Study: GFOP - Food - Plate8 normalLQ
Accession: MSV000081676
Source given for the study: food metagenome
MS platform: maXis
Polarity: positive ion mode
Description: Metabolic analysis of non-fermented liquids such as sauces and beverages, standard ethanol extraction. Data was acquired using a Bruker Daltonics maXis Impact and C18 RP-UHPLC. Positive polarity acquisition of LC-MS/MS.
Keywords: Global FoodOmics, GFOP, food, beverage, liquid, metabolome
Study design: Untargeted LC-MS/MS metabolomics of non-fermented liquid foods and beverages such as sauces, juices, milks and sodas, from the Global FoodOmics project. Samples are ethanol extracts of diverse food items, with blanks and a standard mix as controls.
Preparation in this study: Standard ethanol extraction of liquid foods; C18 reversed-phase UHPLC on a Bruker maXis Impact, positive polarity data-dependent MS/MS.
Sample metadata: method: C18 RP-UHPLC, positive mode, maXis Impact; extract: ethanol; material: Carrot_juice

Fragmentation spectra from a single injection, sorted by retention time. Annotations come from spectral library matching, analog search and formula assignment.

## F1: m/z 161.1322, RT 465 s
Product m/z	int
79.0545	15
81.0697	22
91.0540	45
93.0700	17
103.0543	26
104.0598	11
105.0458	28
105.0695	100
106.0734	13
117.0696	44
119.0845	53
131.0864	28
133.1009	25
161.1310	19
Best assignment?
Ion formula C12H17+; adduct and structure open.
Assigned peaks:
161.1310 precursor
133.1009 C10H13+ (loss of C2H4)
119.0845 C9H11+ (loss of C3H6)
117.0696 C9H9+ (loss of C3H8)
105.0695 C8H9+ (loss of C4H8)
103.0543 C8H7+ (loss of C4H10)
93.0700 C7H9+ (loss of C5H8)
91.0540 C7H7+ (loss of C5H10)
81.0697 C6H9+ (loss of C6H8)
79.0545 C6H7+ (loss of C6H10)

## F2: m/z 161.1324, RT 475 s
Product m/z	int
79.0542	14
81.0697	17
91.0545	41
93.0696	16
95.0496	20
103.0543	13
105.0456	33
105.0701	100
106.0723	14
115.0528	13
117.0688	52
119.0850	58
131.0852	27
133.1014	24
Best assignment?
Ion formula C12H17+; adduct and structure open.
Assigned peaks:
133.1014 C10H13+ (loss of C2H4)
131.0852 C10H11+ (loss of C2H6)
119.0850 C9H11+ (loss of C3H6)
117.0688 C9H9+ (loss of C3H8)
105.0701 C8H9+ (loss of C4H8)
103.0543 C8H7+ (loss of C4H10)
93.0696 C7H9+ (loss of C5H8)
91.0545 C7H7+ (loss of C5H10)
81.0697 C6H9+ (loss of C6H8)
79.0542 C6H7+ (loss of C6H10)

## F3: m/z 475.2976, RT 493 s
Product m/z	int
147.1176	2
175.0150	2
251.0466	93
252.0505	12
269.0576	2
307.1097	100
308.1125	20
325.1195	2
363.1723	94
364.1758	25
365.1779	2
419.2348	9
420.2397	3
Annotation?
C28H44O4P+; most likely C28H43O4P as [M+H]+. No structure assigned. Class: Organic phosphoric acids and derivatives.
Assigned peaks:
419.2348 C24H36O4P+ (loss of C4H8)
363.1723 C20H28O4P+
307.1097 C16H20O4P+
251.0466 C12H12O4P+
Ranked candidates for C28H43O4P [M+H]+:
bis(2,4-ditert-butylphenyl) hydrogen phosphate, CC(C)(C)c1ccc(OP(=O)(O)Oc2ccc(C(C)(C)C)cc2C(C)(C)C)c(C(C)(C)C)c1 (0.30)
bis(2,6-ditert-butylphenyl) hydrogen phosphate, CC(C)(C)c1cccc(C(C)(C)C)c1OP(=O)(O)Oc1c(C(C)(C)C)cccc1C(C)(C)C (0.07)
CC(C)(C)CC(C)(C)c1ccc(OP(=O)(O)Oc2ccc(C(C)(C)CC(C)(C)C)cc2)cc1 (0.04)
bis(3,5-ditert-butylphenyl) hydrogen phosphate, CC(C)(C)c1cc(OP(=O)(O)Oc2cc(C(C)(C)C)cc(C(C)(C)C)c2)cc(C(C)(C)C)c1 (0.03)
not listed (0.56)

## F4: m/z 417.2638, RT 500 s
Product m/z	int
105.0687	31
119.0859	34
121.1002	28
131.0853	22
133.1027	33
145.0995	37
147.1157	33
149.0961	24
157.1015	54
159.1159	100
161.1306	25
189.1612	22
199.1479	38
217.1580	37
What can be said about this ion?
Ion formula C25H37O5+; adduct and structure open.
Assigned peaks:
217.1580 C15H21O+
199.1479 C15H19+
159.1159 C12H15+
157.1015 C12H13+
149.0961 C10H13O+
147.1157 C11H15+
131.0853 C10H11+
121.1002 C9H13+
119.0859 C9H11+
105.0687 C8H9+

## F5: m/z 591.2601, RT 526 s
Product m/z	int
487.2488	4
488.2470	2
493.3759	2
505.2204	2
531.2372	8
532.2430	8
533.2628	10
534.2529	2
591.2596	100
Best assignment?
No confident match or formula.

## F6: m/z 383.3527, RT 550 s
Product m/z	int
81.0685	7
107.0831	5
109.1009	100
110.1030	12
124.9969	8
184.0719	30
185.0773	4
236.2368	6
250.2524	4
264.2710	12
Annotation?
No annotation.

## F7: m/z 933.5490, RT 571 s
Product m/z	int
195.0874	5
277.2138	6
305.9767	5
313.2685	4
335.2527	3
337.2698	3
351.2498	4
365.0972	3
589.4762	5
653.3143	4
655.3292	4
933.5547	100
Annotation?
No annotation.

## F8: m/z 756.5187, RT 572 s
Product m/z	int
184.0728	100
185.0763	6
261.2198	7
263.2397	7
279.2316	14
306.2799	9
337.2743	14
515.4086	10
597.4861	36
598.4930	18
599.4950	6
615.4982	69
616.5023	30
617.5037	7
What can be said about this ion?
Ion formula C41H75NO9P+; adduct and structure open. Class: Glycerophospholipids.
Assigned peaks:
615.4982 C39H67O5+
598.4930 C35H69NO4P+
515.4086 C33H55O4+
337.2743 C21H37O3+
306.2799 C20H36NO+
279.2316 C18H31O2+
261.2198 C18H29O+
184.0728 C5H15NO4P+

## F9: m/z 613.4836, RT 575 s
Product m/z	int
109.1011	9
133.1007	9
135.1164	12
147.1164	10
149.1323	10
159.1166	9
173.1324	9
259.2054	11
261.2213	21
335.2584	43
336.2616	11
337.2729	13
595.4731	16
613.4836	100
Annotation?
C39H65O5+; most likely C39H64O5 as [M+H]+. No structure assigned. Class: Glycerolipids.
Assigned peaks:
613.4836 precursor
595.4731 C39H63O4+ (loss of H2O)
337.2729 C21H37O3+
335.2584 C21H35O3+
261.2213 C18H29O+
259.2054 C18H27O+
173.1324 C13H17+
159.1166 C12H15+
149.1323 C11H17+
147.1164 C11H15+
135.1164 C10H15+
133.1007 C10H13+
109.1011 C8H13+

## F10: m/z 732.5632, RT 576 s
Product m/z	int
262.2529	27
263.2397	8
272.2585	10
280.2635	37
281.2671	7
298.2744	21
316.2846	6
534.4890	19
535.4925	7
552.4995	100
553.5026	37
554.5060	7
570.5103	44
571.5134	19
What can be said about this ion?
C40H78NO10+; most likely C40H77NO10 as [M+H]+. No structure assigned. Class: Sphingolipids.
Assigned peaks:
570.5103 C34H68NO5+
552.4995 C34H66NO4+
534.4890 C34H64NO3+
316.2846 C18H38NO3+
298.2744 C18H36NO2+
280.2635 C18H34NO+
272.2585 C16H34NO2+
262.2529 C18H32N+

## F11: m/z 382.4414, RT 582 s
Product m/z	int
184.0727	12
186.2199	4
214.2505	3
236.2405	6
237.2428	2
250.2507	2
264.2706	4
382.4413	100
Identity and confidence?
No confident match or formula.

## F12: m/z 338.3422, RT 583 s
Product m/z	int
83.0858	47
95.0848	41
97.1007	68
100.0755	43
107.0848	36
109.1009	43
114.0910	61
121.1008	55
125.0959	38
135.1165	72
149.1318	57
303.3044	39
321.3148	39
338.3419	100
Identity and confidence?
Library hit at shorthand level: FA 22:1 amide | C22H43NO | [M+H]+.
Assigned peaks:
338.3419 precursor
321.3148 C22H41O+ (loss of NH3)
303.3044 C22H39+ (loss of H2O + NH3)
149.1318 C11H17+
135.1165 C10H15+
125.0959 C8H13O+
121.1008 C9H13+
114.0910 C6H12NO+
109.1009 C8H13+
107.0848 C8H11+
100.0755 C5H10NO+
97.1007 C7H13+
95.0848 C7H11+
83.0858 C6H11+

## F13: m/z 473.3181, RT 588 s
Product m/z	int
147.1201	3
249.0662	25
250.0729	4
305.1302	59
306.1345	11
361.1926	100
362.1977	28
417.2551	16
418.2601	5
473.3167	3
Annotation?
C29H46O3P+; most likely C29H45O3P as [M+H]+. No structure assigned. Class: Benzene and substituted derivatives.
Assigned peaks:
473.3167 precursor
417.2551 C25H38O3P+ (loss of C4H8)
361.1926 C21H30O3P+
305.1302 C17H22O3P+
249.0662 C13H14O3P+
Ranked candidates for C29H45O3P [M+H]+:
CC(C)(C)c1ccc(OP(C)(=O)Oc2ccc(C(C)(C)C)cc2C(C)(C)C)c(C(C)(C)C)c1 (0.25)
bis(2,4-ditert-butylphenyl) methyl phosphite, COP(Oc1ccc(C(C)(C)C)cc1C(C)(C)C)Oc1ccc(C(C)(C)C)cc1C(C)(C)C (0.14)
Cc1cc(C(C)(C)C)c(OP(O)Oc2ccc(C(C)(C)C)cc2C(C)(C)C)c(C(C)(C)C)c1 (0.11)
not listed (0.50)

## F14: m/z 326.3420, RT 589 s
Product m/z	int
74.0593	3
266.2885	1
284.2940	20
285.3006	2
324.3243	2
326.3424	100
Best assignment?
Ion formula C21H44NO+; adduct and structure open.
Assigned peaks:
326.3424 precursor
284.2940 C18H38NO+ (loss of C3H6)
74.0593 C3H8NO+
Ranked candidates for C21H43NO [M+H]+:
16-methyl-N-propan-2-ylheptadecanamide, CC(C)CCCCCCCCCCCCCCC(=O)NC(C)C (0.12)
N-propan-2-yloctadecanamide, CCCCCCCCCCCCCCCCCC(=O)NC(C)C (0.08)
not listed (0.80)

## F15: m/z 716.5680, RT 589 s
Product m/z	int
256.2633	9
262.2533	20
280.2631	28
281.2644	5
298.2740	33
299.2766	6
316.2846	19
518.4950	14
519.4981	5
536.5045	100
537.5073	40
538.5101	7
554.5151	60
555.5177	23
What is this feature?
C40H78NO9+; most likely C40H77NO9 as [M+H]+. No structure assigned. Class: Fatty Acyls.
Assigned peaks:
554.5151 C34H68NO4+
536.5045 C34H66NO3+
316.2846 C18H38NO3+
298.2740 C18H36NO2+
280.2631 C18H34NO+
262.2533 C18H32N+
256.2633 C16H34NO+

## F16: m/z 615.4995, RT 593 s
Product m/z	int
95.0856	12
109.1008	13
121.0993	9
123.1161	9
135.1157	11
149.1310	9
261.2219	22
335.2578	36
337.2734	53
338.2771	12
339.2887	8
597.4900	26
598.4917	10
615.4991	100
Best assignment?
Ion formula probably C39H67O5+.
Assigned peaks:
615.4991 precursor
339.2887 C21H39O3+
337.2734 C21H37O3+
335.2578 C21H35O3+
261.2219 C18H29O+
135.1157 C10H15+
123.1161 C9H15+
109.1008 C8H13+
95.0856 C7H11+

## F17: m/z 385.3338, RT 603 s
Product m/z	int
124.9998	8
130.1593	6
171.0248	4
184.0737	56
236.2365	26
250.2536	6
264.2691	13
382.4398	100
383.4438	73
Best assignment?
Not annotated.

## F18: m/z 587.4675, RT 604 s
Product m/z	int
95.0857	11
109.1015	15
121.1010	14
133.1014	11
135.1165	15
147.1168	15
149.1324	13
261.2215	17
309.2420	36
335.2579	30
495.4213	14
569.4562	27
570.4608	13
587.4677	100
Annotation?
Ion formula C37H63O5+; adduct and structure open. Class: Glycerolipids.
Assigned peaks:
587.4677 precursor
569.4562 C37H61O4+ (loss of H2O)
335.2579 C21H35O3+
309.2420 C19H33O3+
261.2215 C18H29O+
149.1324 C11H17+
147.1168 C11H15+
135.1165 C10H15+
133.1014 C10H13+
121.1010 C9H13+
109.1015 C8H13+
95.0857 C7H11+

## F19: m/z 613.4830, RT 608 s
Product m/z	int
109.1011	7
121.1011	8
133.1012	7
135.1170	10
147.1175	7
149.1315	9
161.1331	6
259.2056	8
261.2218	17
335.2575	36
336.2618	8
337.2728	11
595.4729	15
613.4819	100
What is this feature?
C39H65O5+; most likely C39H64O5 as [M+H]+. No structure assigned. Class: Glycerolipids.
Assigned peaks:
613.4819 precursor
595.4729 C39H63O4+ (loss of H2O)
337.2728 C21H37O3+
335.2575 C21H35O3+
261.2218 C18H29O+
259.2056 C18H27O+
161.1331 C12H17+
149.1315 C11H17+
147.1175 C11H15+
135.1170 C10H15+
133.1012 C10H13+
121.1011 C9H13+
109.1011 C8H13+

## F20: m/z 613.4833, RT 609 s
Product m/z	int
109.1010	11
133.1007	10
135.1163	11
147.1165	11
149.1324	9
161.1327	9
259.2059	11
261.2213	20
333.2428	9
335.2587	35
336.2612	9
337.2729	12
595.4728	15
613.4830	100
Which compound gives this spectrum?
C39H65O5+; most likely C39H64O5 as [M+H]+. No structure assigned. Class: Glycerolipids.
Assigned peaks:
613.4830 precursor
595.4728 C39H63O4+ (loss of H2O)
337.2729 C21H37O3+
335.2587 C21H35O3+
333.2428 C21H33O3+
261.2213 C18H29O+
259.2059 C18H27O+
161.1327 C12H17+
149.1324 C11H17+
147.1165 C11H15+
135.1163 C10H15+
133.1007 C10H13+
109.1010 C8H13+

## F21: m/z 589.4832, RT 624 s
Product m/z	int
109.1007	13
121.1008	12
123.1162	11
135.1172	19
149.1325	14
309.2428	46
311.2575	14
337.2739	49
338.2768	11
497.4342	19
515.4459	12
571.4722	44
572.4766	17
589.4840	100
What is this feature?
Ion formula C37H65O5+; adduct and structure open. Class: Glycerolipids.
Assigned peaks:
589.4840 precursor
571.4722 C37H63O4+ (loss of H2O)
515.4459 C34H59O3+ (loss of C3H6O2)
497.4342 C34H57O2+ (loss of C3H8O3)
337.2739 C21H37O3+
311.2575 C19H35O3+
309.2428 C19H33O3+
149.1325 C11H17+
135.1172 C10H15+
123.1162 C9H15+
121.1008 C9H13+
109.1007 C8H13+

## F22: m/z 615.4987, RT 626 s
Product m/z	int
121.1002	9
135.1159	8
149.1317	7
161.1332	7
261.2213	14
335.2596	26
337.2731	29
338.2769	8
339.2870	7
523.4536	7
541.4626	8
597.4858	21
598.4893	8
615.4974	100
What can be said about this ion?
Ion formula probably C39H67O5+.
Assigned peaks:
615.4974 precursor
597.4858 C39H65O4+ (loss of H2O)
541.4626 C36H61O3+ (loss of C3H6O2)
337.2731 C21H37O3+
261.2213 C18H29O+
149.1317 C11H17+
135.1159 C10H15+
121.1002 C9H13+

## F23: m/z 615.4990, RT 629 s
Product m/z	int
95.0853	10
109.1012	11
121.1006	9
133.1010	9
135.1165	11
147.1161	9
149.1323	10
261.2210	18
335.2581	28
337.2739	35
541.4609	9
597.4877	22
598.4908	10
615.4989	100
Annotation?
Ion formula C39H67O5+; adduct and structure open. Class: Glycerolipids.
Assigned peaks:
615.4989 precursor
597.4877 C39H65O4+ (loss of H2O)
541.4609 C36H61O3+ (loss of C3H6O2)
337.2739 C21H37O3+
335.2581 C21H35O3+
261.2210 C18H29O+
149.1323 C11H17+
147.1161 C11H15+
135.1165 C10H15+
133.1010 C10H13+
121.1006 C9H13+
109.1012 C8H13+
95.0853 C7H11+

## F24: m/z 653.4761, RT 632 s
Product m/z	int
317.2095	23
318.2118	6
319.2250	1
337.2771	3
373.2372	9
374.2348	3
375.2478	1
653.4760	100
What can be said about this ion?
Unassigned.

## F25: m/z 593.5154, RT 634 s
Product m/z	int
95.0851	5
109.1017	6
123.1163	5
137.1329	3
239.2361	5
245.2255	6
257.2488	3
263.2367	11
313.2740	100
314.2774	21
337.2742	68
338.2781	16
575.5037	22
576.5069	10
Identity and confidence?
C37H69O5+; most likely C37H68O5 as [M+H]+. No structure assigned. Class: Glycerolipids.
Assigned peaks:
575.5037 C37H67O4+ (loss of H2O)
337.2742 C21H37O3+
313.2740 C19H37O3+
263.2367 C18H31O+
245.2255 C18H29+
239.2361 C16H31O+
123.1163 C9H15+
109.1017 C8H13+
95.0851 C7H11+

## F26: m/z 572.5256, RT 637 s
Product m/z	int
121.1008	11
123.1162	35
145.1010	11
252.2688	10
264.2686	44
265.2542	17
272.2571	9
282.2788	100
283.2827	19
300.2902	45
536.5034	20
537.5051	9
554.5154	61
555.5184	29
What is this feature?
C34H70NO5+; most likely C34H69NO5 as [M+H]+. No structure assigned.
Assigned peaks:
554.5154 C34H68NO4+ (loss of H2O)
536.5034 C34H66NO3+ (loss of 2 H2O)
300.2902 C18H38NO2+
282.2788 C18H36NO+
272.2571 C16H34NO2+
264.2686 C18H34N+
252.2688 C17H34N+
145.1010 C11H13+
123.1162 C9H15+
121.1008 C9H13+

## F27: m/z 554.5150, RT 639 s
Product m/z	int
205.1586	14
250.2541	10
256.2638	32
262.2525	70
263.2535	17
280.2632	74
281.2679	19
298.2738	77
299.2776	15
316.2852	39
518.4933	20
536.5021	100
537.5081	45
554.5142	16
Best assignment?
Ion formula C34H68NO4+; adduct and structure open.
Assigned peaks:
554.5142 precursor
536.5021 C34H66NO3+ (loss of H2O)
518.4933 C34H64NO2+ (loss of 2 H2O)
316.2852 C18H38NO3+
298.2738 C18H36NO2+
280.2632 C18H34NO+
262.2525 C18H32N+
256.2638 C16H34NO+
205.1586 C14H21O+

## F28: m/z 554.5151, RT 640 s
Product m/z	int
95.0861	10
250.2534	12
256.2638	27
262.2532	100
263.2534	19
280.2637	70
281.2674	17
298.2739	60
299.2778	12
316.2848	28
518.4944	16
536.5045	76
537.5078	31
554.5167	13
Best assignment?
Ion formula C34H68NO4+; adduct and structure open.
Assigned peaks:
554.5167 precursor
536.5045 C34H66NO3+ (loss of H2O)
518.4944 C34H64NO2+ (loss of 2 H2O)
316.2848 C18H38NO3+
298.2739 C18H36NO2+
280.2637 C18H34NO+
262.2532 C18H32N+
256.2638 C16H34NO+
250.2534 C17H32N+
95.0861 C7H11+

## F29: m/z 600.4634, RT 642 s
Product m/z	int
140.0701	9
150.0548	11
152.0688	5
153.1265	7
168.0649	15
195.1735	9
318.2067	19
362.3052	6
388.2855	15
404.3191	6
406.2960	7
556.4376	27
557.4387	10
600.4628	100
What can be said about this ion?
Unknown.

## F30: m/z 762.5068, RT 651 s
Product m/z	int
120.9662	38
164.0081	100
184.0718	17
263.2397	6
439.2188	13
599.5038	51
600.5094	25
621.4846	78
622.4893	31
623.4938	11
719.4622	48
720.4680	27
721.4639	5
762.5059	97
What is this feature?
Ion formula C41H74NNaO8P+; adduct and structure open. Class: Glycerophospholipids.
Assigned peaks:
762.5059 precursor
720.4680 C39H70NaO8P+•
719.4622 C39H69NaO8P+ (loss of C2H5N)
599.5038 C39H67O4+
184.0718 C9H12O4+•
164.0081 C2H8NNaO4P+

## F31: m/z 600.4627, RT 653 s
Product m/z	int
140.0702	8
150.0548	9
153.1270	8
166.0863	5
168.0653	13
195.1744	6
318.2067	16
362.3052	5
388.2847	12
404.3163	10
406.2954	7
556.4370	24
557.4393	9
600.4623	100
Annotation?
Level 4: C37H62NO5+.
Assigned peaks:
600.4623 precursor
556.4370 C35H58NO4+ (loss of C2H4O)
406.2954 C24H40NO4+
404.3163 C25H42NO3+
388.2847 C24H38NO3+
362.3052 C23H40NO2+
318.2067 C19H28NO3+
195.1744 C13H23O+
168.0653 C8H10NO3+
166.0863 C9H12NO2+
153.1270 C10H17O+
150.0548 C8H8NO2+
140.0702 C7H10NO2+

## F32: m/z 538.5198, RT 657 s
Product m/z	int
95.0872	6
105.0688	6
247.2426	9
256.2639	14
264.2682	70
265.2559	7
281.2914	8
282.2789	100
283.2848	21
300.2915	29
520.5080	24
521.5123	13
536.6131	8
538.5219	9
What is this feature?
Head-group and chain ions give ceramide: Cer 18:1;O2/16:0, C34H67NO3, [M+H]+. Double-bond positions are not determined.
Assigned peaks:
538.5219 precursor
520.5080 C34H66NO2+ (loss of H2O)
282.2789 C18H36NO+
264.2682 C18H34N+
256.2639 C16H34NO+
247.2426 C18H31+
105.0688 C8H9+

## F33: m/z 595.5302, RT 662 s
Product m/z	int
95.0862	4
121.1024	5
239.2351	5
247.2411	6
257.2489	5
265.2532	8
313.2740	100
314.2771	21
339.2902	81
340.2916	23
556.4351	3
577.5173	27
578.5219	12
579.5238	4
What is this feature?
Ion formula probably C37H71O5+.
Assigned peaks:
577.5173 C37H69O4+ (loss of H2O)
339.2902 C21H39O3+
313.2740 C19H37O3+
265.2532 C18H33O+
247.2411 C18H31+
95.0862 C7H11+
